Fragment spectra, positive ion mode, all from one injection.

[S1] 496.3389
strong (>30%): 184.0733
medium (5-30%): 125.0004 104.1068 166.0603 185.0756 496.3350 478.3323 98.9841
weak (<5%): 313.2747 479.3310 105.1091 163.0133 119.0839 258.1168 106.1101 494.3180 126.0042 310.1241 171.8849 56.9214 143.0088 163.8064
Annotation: Level 3: LPC 16:0 | C24H50NO7P | [M+H]+. Retention time: 5.6 min.

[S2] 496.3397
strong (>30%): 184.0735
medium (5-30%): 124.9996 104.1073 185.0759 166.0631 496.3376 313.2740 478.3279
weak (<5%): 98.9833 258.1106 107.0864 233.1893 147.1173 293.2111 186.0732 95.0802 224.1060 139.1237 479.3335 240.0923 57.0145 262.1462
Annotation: Fragments are those of a lysophosphatidylcholine. Mass fits LPC 16:0, C24H50NO7P, as [M+H]+. Retention time: 5.6 min.

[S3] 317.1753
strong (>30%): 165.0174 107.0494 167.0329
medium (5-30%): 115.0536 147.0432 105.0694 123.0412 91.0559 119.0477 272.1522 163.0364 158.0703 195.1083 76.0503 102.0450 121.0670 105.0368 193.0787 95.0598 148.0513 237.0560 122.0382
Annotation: Ion formula C19H25O4+; adduct and structure open. Retention time: 3.4 min.

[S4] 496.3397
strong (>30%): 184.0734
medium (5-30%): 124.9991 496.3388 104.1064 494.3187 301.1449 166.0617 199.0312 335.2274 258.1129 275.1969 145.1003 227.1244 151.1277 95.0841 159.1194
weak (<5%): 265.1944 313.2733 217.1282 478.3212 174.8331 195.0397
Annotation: Level 3: LPC 16:0 | C24H50NO7P | [M+H]+. Retention time: 5.6 min.

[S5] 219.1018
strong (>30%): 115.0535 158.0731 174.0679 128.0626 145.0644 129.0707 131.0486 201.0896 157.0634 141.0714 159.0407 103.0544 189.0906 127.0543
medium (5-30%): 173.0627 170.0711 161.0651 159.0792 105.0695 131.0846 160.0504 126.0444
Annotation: Ion formula C13H15O3+; adduct and structure open. Retention time: 3.1 min.

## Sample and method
Organism listed for the study: Homo sapiens
Mass spectrometer: maXis
Study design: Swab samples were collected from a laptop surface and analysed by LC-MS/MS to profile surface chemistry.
Preparation in this study: Swabs of laptop surface extracted and analysed by LC-MS/MS on a Bruker maXis instrument.
Material: laptop surface swab
Setting: laptop surface
Data set: laptop v3
MassIVE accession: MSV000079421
